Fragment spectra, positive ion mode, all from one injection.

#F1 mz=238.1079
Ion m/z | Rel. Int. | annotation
192.1016 | 10000 | C11H14NO2+ (CH2O2 lost)
174.0896 | 1996 | 
165.0550 | 1672 | C9H9O3+ (C3H7NO lost)
163.0762 | 4893 | C10H11O2+ (C2H5NO2 lost)
149.0112 | 899 | 
147.0472 | 899 | 
136.0748 | 3364 | 
135.0679 | 1798 | C8H9NO+•
105.0321 | 2949 | 
83.0703 | 971 | 
Interpretation: Ion formula C12H16NO4+; adduct and structure open. RT 0.7 min.
Ranked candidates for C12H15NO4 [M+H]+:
- 3-(4-hydroxyphenyl)-2-(2-oxopropylamino)propanoic acid, CC(=O)CNC(Cc1ccc(O)cc1)C(=O)O 20%
- none of these 80%

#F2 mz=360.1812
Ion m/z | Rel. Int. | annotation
324.9519 | 764 | 
323.1724 | 847 | 
322.0123 | 797 | 
270.1752 | 930 | 
197.1488 | 781 | 
181.1022 | 897 | C14H13+ (C6H13NO5 lost)
164.0809 | 1412 | 
163.0760 | 10000 | C10H11O2+ (C10H15NO3 lost)
128.9642 | 797 | 
105.0301 | 1810 | 
Interpretation: Ion formula C20H26NO5+; adduct and structure open. RT 2.3 min.

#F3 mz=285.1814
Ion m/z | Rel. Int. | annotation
285.1823 | 1288 | C14H25N2O4+ precursor
249.1617 | 140 | 
219.1475 | 122 | 
143.1263 | 1340 | 
142.1228 | 10000 | C8H16NO+ (C6H9NO3 lost)
124.1114 | 179 | 
116.0699 | 274 | 
100.0751 | 677 | C5H10NO+ (C9H15NO3 lost)
86.0598 | 940 | C4H8NO+ (C10H17NO3 lost)
82.0647 | 107 | 
Interpretation: C14H25N2O4+; most likely C14H24N2O4 as [M+H]+. No structure assigned. Class: Carboxylic acids and derivatives. RT 2.6 min.

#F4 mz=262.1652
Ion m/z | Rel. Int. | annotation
216.1243 | 5576 | 
185.1181 | 1650 | C10H17O3+ (C2H7NO2 lost)
174.1139 | 991 | 
157.1036 | 1451 | 
157.0862 | 1095 | C8H13O3+ (C4H11NO2 lost)
156.1023 | 10000 | C8H14NO2+ (C4H10O3 lost)
142.0865 | 1855 | C7H12NO2+ (C5H12O3 lost)
129.0918 | 997 | C7H13O2+ (C5H11NO3 lost)
100.0757 | 1877 | C5H10NO+ (C7H14O4 lost)
82.0648 | 3982 | C5H8N+ (C7H16O5 lost)
Interpretation: C12H24NO5+; most likely C12H23NO5 as [M+H]+. No structure assigned. Class: Carboxylic acids and derivatives. RT 2.8 min.

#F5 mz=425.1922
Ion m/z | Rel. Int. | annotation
407.1827 | 2075 | C20H27N2O7+ (H2O lost)
389.1715 | 10000 | C20H25N2O6+ (2 H2O lost)
341.1519 | 3604 | 
264.1236 | 3958 | C14H18NO4+ (C6H11NO4 lost)
263.1401 | 2179 | C14H19N2O3+ (C6H10O5 lost)
204.0459 | 1639 | 
184.0723 | 1492 | C9H12O4+•
124.0850 | 1599 | 
120.0813 | 1783 | C8H10N+
108.0442 | 2007 | C6H6NO+
Interpretation: C20H29N2O8+; most likely C20H28N2O8 as [M+H]+. No structure assigned. RT 2.7 min.
Ranked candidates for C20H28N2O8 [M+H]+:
- O=C(CNC(Cc1ccccc1)C(=O)N1CCCC1C(=O)O)C(O)C(O)C(O)CO (in silico) 11%
- O=C(O)C1CCCN1C(=O)C(Cc1ccccc1)NCC1(O)OC(CO)C(O)C1O (in silico) 4%
- none of these 85%

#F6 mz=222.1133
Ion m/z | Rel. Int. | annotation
222.1113 | 2274 | C12H16NO3+ precursor
177.1104 | 1025 | 
176.1076 | 10000 | C11H14NO+ (CH2O2 lost)
176.0647 | 609 | 
158.0969 | 2426 | C11H12N+ (CH2O2 + H2O lost)
129.0689 | 785 | 
120.0802 | 1514 | C8H10N+ (C4H6O3 lost)
119.0725 | 2090 | C8H9N+•
117.0550 | 584 | C5H9O3+ (C7H7N lost)
105.0336 | 776 | C7H5O+ (C5H11NO2 lost)
Interpretation: C12H16NO3+; most likely C12H15NO3 as [M+H]+. No structure assigned. RT 1.9 min.
Ranked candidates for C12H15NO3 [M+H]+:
- 2-(2-oxopropylamino)-3-phenylpropanoic acid, CC(=O)CNC(Cc1ccccc1)C(=O)O 17%
- none of these 83%

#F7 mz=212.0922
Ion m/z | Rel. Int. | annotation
212.0907 | 2625 | C10H14NO4+ precursor
194.0788 | 1609 | 
167.0625 | 1422 | 
151.0768 | 1672 | 
150.0668 | 1687 | C9H10O2+•
149.0593 | 10000 | C9H9O2+ (CH5NO2 lost)
119.0860 | 1344 | C9H11+ (CH3NO4 lost)
105.0328 | 7998 | C7H5O+ (C3H9NO3 lost)
91.0528 | 1344 | 
85.0274 | 1609 | 
Interpretation: Ion formula C10H14NO4+; adduct and structure open. RT 2.9 min.

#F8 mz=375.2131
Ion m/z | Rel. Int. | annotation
357.2023 | 5171 | C17H29N2O6+ (H2O lost)
341.2111 | 2271 | 
339.1917 | 10000 | C17H27N2O5+ (2 H2O lost)
323.1967 | 6733 | 
321.1816 | 6401 | C17H25N2O4+ (3 H2O lost)
214.1433 | 9111 | C11H20NO3+ (C6H11NO4 lost)
196.1347 | 2076 | 
180.1380 | 1801 | C11H18NO+ (C6H13NO6 lost)
178.1227 | 2720 | C11H16NO+ (C6H15NO6 lost)
116.0688 | 1833 | 
Interpretation: Ion formula C17H31N2O7+; adduct and structure open. May be an in-source fragment. RT 2.6 min.

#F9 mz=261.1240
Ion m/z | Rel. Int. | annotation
261.1257 | 1140 | C14H17N2O3+ precursor
215.1185 | 1858 | C13H15N2O+ (CH2O2 lost)
189.0728 | 1749 | 
188.0704 | 10000 | C11H10NO2+ (C3H7NO lost)
146.0601 | 4421 | C9H8NO+ (C5H9NO2 lost)
144.0802 | 1658 | C10H10N+ (C4H7NO3 lost)
143.0743 | 1271 | 
132.0815 | 3333 | C9H10N+ (C5H7NO3 lost)
130.0636 | 1179 | 
118.0641 | 2661 | 
Interpretation: C14H17N2O3+; most likely C14H16N2O3 as [M+H]+. No structure assigned. Class: Indoles and derivatives. RT 2.6 min.
Ranked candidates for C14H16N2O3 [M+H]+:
- 3-(1H-indol-3-yl)-2-(2-oxopropylamino)propanoic acid, CC(=O)CNC(Cc1c[nH]c2ccccc12)C(=O)O 44%
- CC(C=O)NC(Cc1c[nH]c2ccccc12)C(=O)O 4%
- none of these 52%

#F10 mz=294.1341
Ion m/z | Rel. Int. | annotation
294.1343 | 6353 | C15H20NO5+ precursor
277.1208 | 1998 | 
276.1265 | 7583 | 
248.1284 | 3140 | C14H18NO3+ (CH2O2 lost)
182.0803 | 1853 | 
166.0872 | 2766 | C9H12NO2+ (C6H8O3 lost)
145.0742 | 3010 | 
130.0642 | 1456 | 
120.0816 | 5283 | C8H10N+ (C7H10O5 lost)
86.0962 | 10000 | C5H12N+
Interpretation: Ion formula C15H20NO5+; adduct and structure open. RT 2.6 min.

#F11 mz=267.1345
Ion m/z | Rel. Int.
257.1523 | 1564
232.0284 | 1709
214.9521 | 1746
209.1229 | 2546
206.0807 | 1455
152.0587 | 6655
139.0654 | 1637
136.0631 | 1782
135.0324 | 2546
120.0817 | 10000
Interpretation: No annotation. RT 1.3 min.

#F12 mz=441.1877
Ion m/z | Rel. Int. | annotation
441.1905 | 2050 | C20H29N2O9+ precursor
423.1759 | 3000 | C20H27N2O8+ (H2O lost)
407.1768 | 1674 | 
406.1738 | 1910 | C20H26N2O7+•
405.1670 | 10000 | C20H25N2O7+ (2 H2O lost)
357.1470 | 3110 | 
280.1218 | 2808 | C17H16N2O2+•
279.1351 | 1573 | C14H19N2O4+ (C6H10O5 lost)
136.0753 | 1564 | C8H10NO+
116.0699 | 1311 | C5H10NO2+
Interpretation: C20H29N2O9+; most likely C20H28N2O9 as [M+H]+. No structure assigned. Class: Carboxylic acids and derivatives. RT 2.5 min.
Ranked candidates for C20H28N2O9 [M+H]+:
- O=C(CNC(Cc1ccc(O)cc1)C(=O)N1CCCC1C(=O)O)C(O)C(O)C(O)CO (in silico) 7%
- O=C(O)C1CCCN1C(=O)C(Cc1ccc(O)cc1)NCC1(O)OC(CO)C(O)C1O (in silico) 6%
- none of these 87%

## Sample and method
Sample origin: Homo sapiens
MS platform: maXis
Material: stool
Cesarean delivery: Yes
Treatment: antibiotic use: Never
Extract: 90% ethanol
Clinical group: rotavirus vaccine non-responder
Dataset: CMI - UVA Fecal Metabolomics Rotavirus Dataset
Tags: CMI, GNPS, Fecal, Metabolomics
Accession: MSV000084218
